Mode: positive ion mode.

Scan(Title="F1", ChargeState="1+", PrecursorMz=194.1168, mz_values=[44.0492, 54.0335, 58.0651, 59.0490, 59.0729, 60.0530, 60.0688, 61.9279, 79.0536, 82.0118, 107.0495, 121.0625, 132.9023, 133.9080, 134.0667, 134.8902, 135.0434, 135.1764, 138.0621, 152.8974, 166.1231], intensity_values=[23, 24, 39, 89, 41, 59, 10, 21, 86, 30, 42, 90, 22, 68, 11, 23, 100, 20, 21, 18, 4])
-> Composition C11H16NO2+; not identified further. (p = 0.94).
Peak assignments: 44.0492 = C2H6N+; 54.0335 = C3H4N+; 58.0651 = C3H8N+; 59.0490 = C3H7O+; 79.0536 = C6H7+; 107.0495 = C7H7O+ (loss of C4H9NO); 135.0434 = C8H7O2+ (loss of C3H9N); 166.1231 = C10H16NO+ (loss of CO)

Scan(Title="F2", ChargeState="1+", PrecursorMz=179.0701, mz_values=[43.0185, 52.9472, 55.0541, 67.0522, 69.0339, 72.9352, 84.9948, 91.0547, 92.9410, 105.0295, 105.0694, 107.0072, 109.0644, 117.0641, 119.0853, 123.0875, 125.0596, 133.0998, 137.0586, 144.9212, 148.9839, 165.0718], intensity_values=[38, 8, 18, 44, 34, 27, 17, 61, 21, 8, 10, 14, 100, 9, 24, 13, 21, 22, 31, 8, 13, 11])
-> Composition C10H11O3+; not identified further. (p = 0.97).
Ranked candidates: 4-(1,3-dioxol-2-yl)-2-methylphenol, Cc1cc(C2OC=CO2)ccc1O as [M+H]+ 0.09; Acetomycin, CC(=O)OC1OC(=O)C(C)(C(C)=O)C1C as [M+H-2H2O]+ 0.04; not listed 0.87
Peak assignments: 43.0185 = C2H3O+; 55.0541 = C4H7+; 69.0339 = C4H5O+; 91.0547 = C7H7+ (loss of C3H4O3); 105.0694 = C8H9+ (loss of C2H2O3); 109.0644 = C7H9O+ (loss of C3H2O2); 125.0596 = C7H9O2+ (loss of C3H2O); 137.0586 = C8H9O2+ (loss of C2H2O)

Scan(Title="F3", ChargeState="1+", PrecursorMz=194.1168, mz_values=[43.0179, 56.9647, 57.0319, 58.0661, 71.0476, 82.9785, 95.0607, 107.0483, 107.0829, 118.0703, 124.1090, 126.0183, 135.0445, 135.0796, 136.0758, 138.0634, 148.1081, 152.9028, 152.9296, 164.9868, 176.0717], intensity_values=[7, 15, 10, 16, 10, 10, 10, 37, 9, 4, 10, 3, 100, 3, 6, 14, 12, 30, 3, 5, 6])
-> Composition C11H16NO2+; not identified further. (p = 0.99).
Peak assignments: 43.0179 = C2H3O+; 107.0483 = C7H7O+ (loss of C4H9NO); 135.0445 = C8H7O2+ (loss of C3H9N); 136.0758 = C8H10NO+ (loss of C3H6O)

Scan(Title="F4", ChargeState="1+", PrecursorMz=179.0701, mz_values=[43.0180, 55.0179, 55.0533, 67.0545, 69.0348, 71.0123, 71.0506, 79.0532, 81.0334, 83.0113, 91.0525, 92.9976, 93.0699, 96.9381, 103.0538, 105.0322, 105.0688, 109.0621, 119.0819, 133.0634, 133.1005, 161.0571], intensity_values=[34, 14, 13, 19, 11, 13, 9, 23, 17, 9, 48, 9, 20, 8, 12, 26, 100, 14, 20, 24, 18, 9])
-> Composition C10H11O3+; not identified further. (p = 0.90).
Peak assignments: 43.0180 = C2H3O+; 55.0179 = C3H3O+; 55.0533 = C4H7+; 67.0545 = C5H7+; 71.0123 = C3H3O2+; 79.0532 = C6H7+; 81.0334 = C5H5O+ (loss of C5H6O2); 93.0699 = C7H9+ (loss of C3H2O3); 103.0538 = C8H7+ (loss of C2H4O3); 105.0688 = C8H9+ (loss of C2H2O3)

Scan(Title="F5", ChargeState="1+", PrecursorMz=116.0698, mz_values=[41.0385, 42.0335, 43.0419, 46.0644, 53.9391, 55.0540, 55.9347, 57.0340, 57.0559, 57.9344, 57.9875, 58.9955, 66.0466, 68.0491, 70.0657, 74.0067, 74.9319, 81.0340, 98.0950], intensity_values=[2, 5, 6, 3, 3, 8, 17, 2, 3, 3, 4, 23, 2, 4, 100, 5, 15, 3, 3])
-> C5H10NO2+; most likely C5H9NO2 as [M+H]+. No structure assigned. (p = 0.97).
Ranked candidates for C5H9NO2 [M+H]+: Proline, O=C(O)C1CCCN1 0.42; not listed 0.58
Peak assignments: 42.0335 = C2H4N+ (loss of C3H6O2); 55.0540 = C4H7+ (loss of CH3NO2); 70.0657 = C4H8N+ (loss of CH2O2)

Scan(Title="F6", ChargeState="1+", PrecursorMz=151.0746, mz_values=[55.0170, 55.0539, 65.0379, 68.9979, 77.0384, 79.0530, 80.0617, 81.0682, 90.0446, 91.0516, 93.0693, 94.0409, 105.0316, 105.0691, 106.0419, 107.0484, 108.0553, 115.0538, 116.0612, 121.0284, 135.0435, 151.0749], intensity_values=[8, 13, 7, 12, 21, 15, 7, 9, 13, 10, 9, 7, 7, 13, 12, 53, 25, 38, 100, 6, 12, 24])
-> Composition C9H11O2+; not identified further. (p = 0.99).
Peak assignments: 55.0170 = C3H3O+ (loss of C6H8O); 55.0539 = C4H7+ (loss of C5H4O2); 65.0379 = C5H5+ (loss of C4H6O2); 68.9979 = C3HO2+ (loss of C6H10); 77.0384 = C6H5+ (loss of C3H6O2); 93.0693 = C7H9+ (loss of C2H2O2); 105.0691 = C8H9+ (loss of CH2O2); 106.0419 = C7H6O+•; 107.0484 = C7H7O+ (loss of C2H4O); 115.0538 = C9H7+ (loss of 2 H2O); 116.0612 = C9H8+•; 121.0284 = C7H5O2+ (loss of C2H6); 135.0435 = C8H7O2+ (loss of CH4); 151.0749 = precursor

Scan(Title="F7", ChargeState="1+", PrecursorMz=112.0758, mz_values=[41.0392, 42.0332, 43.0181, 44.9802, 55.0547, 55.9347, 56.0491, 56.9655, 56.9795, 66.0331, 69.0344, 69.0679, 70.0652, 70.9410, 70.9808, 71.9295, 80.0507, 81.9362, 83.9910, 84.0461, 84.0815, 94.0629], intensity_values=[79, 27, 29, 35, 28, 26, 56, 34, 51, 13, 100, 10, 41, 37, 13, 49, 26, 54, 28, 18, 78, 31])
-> C6H10NO+; most likely C6H9NO as [M+H]+. No structure assigned. (p = 0.90).
Ranked candidates: N-Vinyl-2-pyrrolidone, C=CN1CCCC1=O as [M+H]+ 0.32; 1-(2-Hydroxyethyl)pyrrolidin-2-one, O=C1CCCN1CCO as [M+H-H2O]+ 0.04; not listed 0.64
Peak assignments: 41.0392 = C3H5+ (loss of C3H5NO); 42.0332 = C2H4N+ (loss of C4H6O); 43.0181 = C2H3O+ (loss of C4H7N); 55.0547 = C4H7+ (loss of C2H3NO); 56.0491 = C3H6N+ (loss of C3H4O); 66.0331 = C4H4N+ (loss of C2H6O); 69.0344 = C4H5O+ (loss of C2H5N); 70.0652 = C4H8N+ (loss of C2H2O); 84.0815 = C5H10N+ (loss of CO)

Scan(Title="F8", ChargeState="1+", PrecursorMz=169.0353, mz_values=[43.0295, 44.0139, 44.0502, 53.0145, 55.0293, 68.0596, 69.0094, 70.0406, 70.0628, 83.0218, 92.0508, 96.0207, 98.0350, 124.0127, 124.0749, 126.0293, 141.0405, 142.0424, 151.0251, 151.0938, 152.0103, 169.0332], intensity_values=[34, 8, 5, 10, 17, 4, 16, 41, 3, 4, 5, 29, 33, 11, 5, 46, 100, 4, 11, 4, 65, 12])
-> Putatively Uric acid (C5H4N4O3, [M+H]+): O=c1[nH]c(=O)c2[nH]c(=O)[nH]c2[nH]1.
Peak assignments: 44.0139 = CH2NO+; 55.0293 = C2H3N2+; 98.0350 = C3H4N3O+ (loss of C2HNO2); 126.0293 = C4H4N3O2+ (loss of HNCO); 141.0405 = C4H5N4O2+ (loss of CO); 151.0251 = C5H3N4O2+ (loss of H2O)

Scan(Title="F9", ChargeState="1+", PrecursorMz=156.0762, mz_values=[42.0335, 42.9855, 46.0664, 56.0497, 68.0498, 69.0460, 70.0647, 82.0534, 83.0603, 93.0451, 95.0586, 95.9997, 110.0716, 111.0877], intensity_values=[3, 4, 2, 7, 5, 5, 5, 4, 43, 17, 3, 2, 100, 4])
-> histidine, C6H9N3O2, [M+H]+, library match (level 2). SMILES NC(Cc1c[nH]cn1)C(=O)O Isomers are not excluded.
Peak assignments: 56.0497 = C3H6N+; 68.0498 = C4H6N+ (loss of C2H4N2O2); 83.0603 = C4H7N2+ (piece *Cc1c[nH]cn1); 93.0451 = C5H5N2+ (loss of CH5NO2); 110.0716 = C5H8N3+ histidine immonium

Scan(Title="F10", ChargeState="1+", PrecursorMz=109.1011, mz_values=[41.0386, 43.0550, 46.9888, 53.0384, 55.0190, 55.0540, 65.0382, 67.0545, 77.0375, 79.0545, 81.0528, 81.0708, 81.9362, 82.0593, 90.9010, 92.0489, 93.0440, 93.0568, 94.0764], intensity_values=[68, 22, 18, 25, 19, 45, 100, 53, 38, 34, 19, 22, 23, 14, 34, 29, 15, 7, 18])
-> Composition C8H13+; not identified further. (p = 0.95).
Peak assignments: 41.0386 = C3H5+ (loss of C5H8); 43.0550 = C3H7+ (loss of C5H6); 53.0384 = C4H5+ (loss of C4H8); 55.0540 = C4H7+ (loss of C4H6); 65.0382 = C5H5+ (loss of C3H8); 67.0545 = C5H7+ (loss of C3H6); 79.0545 = C6H7+ (loss of C2H6); 81.0708 = C6H9+ (loss of C2H4)

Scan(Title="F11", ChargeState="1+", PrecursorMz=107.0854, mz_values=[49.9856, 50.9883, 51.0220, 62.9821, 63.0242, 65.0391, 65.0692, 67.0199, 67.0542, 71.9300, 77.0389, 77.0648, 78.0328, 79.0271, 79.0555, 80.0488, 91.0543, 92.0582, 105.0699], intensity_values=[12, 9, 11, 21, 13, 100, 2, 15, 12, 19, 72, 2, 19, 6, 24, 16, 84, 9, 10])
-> Composition C8H11+; not identified further. Possibly formed in the source. (p = 0.96).
Peak assignments: 51.0220 = C4H3+ (loss of C4H8); 65.0391 = C5H5+ (loss of C3H6); 67.0542 = C5H7+ (loss of C3H4); 77.0389 = C6H5+ (loss of C2H6); 91.0543 = C7H7+ (loss of CH4)

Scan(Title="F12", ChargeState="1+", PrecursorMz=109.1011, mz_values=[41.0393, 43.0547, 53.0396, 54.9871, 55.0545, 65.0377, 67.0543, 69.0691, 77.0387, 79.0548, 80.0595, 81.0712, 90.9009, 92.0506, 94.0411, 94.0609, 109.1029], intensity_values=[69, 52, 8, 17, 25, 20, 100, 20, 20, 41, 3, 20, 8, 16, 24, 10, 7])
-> Composition C8H13+; not identified further. (p = 0.99).
Peak assignments: 41.0393 = C3H5+ (loss of C5H8); 43.0547 = C3H7+ (loss of C5H6); 55.0545 = C4H7+ (loss of C4H6); 65.0377 = C5H5+ (loss of C3H8); 67.0543 = C5H7+ (loss of C3H6); 69.0691 = C5H9+ (loss of C3H4); 79.0548 = C6H7+ (loss of C2H6)

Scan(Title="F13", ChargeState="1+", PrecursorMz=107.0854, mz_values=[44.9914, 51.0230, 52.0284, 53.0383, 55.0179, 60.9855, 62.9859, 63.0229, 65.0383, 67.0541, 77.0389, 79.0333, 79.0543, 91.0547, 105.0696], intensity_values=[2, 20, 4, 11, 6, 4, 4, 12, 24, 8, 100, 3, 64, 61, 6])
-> Composition C8H11+; not identified further. (p = 1.00).
Peak assignments: 51.0230 = C4H3+ (loss of C4H8); 53.0383 = C4H5+ (loss of C4H6); 63.0229 = C5H3+ (loss of C3H8); 65.0383 = C5H5+ (loss of C3H6); 67.0541 = C5H7+ (loss of C3H4); 77.0389 = C6H5+ (loss of C2H6); 79.0543 = C6H7+ (loss of C2H4); 91.0547 = C7H7+ (loss of CH4)

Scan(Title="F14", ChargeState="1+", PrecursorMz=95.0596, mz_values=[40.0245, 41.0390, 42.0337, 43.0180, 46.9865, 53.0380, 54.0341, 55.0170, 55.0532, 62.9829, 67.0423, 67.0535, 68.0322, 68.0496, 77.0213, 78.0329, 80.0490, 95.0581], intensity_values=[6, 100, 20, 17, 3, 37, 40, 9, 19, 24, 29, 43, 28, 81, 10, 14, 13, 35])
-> Composition C5H7N2+; not identified further. (p = 1.00).
Peak assignments: 41.0390 = C3H5+ (loss of C2H2N2); 42.0337 = C2H4N+ (loss of C3H3N); 53.0380 = C4H5+ (loss of CH2N2); 54.0341 = C3H4N+ (loss of C2H3N); 55.0532 = C4H7+ (loss of CN2); 68.0496 = C4H6N+ (loss of HCN); 78.0329 = C5H4N+ (loss of NH3)

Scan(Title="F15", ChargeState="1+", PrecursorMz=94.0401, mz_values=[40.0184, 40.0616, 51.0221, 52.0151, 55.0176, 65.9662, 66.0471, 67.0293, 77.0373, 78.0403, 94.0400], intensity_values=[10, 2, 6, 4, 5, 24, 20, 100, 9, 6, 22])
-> C4H4N3+; most likely C4H3N3 as [M+H]+. No structure assigned. (p = 0.91).
Ranked candidates for C4H3N3 [M+H]+: 2-(aminomethylidene)propanedinitrile, N#CC(C#N)=CN 0.08; 1H-imidazole-5-carbonitrile, N#Cc1cnc[nH]1 0.06; not listed 0.86
Peak assignments: 40.0184 = C2H2N+ (loss of C2H2N2); 67.0293 = C3H3N2+ (loss of HCN); 94.0400 = precursor

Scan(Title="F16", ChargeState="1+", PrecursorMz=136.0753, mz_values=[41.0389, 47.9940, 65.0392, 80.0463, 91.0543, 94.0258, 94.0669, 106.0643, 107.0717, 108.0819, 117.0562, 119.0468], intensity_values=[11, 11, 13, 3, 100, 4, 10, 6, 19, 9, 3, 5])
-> Composition C8H10NO+; not identified further. (p = 1.00).
Peak assignments: 41.0389 = C3H5+ (loss of C5H5NO); 65.0392 = C5H5+ (loss of C3H5NO); 91.0543 = C7H7+ (loss of CH3NO); 106.0643 = C7H8N+ (loss of CH2O)

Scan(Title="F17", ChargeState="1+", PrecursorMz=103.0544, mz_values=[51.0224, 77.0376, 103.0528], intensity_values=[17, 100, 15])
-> Composition C8H7+; not identified further. (p = 0.99).
Peak assignments: 51.0224 = C4H3+ (loss of C4H4); 77.0376 = C6H5+ (loss of C2H2)

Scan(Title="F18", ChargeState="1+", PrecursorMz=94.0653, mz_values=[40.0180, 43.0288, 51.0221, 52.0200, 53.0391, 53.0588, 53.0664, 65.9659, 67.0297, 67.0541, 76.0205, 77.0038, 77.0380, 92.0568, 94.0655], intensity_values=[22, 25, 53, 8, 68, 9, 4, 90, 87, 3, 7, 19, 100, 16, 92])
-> Composition C6H8N+; not identified further. (p = 0.99).
Peak assignments: 40.0180 = C2H2N+ (loss of C4H6); 51.0221 = C4H3+ (loss of C2H5N); 53.0391 = C4H5+ (loss of C2H3N); 77.0380 = C6H5+ (loss of NH3); 94.0655 = precursor

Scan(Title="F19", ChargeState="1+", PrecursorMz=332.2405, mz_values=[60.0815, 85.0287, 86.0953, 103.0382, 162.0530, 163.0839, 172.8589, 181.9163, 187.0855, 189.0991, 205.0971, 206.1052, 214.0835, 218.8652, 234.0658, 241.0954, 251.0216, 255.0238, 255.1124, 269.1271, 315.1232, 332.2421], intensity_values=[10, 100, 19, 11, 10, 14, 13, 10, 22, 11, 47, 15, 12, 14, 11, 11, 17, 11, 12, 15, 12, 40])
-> CAR 10:0;O, C17H33NO5, [M+H]+; acylcarnitine by its class-specific fragments.
Peak assignments: 60.0815 = C3H10N+; 85.0287 = C4H5O2+; 103.0382 = C4H7O3+; 332.2421 = precursor

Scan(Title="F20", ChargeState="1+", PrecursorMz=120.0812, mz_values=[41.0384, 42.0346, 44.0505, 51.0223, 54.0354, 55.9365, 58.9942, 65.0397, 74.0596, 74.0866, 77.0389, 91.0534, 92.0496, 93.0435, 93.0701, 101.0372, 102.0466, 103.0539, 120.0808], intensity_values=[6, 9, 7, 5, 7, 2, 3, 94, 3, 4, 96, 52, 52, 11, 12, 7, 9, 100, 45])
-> Composition C8H10N+; not identified further. (p = 1.00).
Peak assignments: 41.0384 = C3H5+ (loss of C5H5N); 42.0346 = C2H4N+ (loss of C6H6); 51.0223 = C4H3+ (loss of C4H7N); 77.0389 = C6H5+ (loss of C2H5N); 91.0534 = C7H7+ (loss of CH3N); 92.0496 = C6H6N+ (loss of C2H4); 93.0701 = C7H9+ (loss of HCN); 103.0539 = C8H7+ (loss of NH3); 120.0808 = precursor

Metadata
Sample origin: Homo sapiens
Acquired on: 6545 Q-TOF LC/MS
Data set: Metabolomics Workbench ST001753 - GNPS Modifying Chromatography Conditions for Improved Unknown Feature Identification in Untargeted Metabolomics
Keywords: GNPS
MassIVE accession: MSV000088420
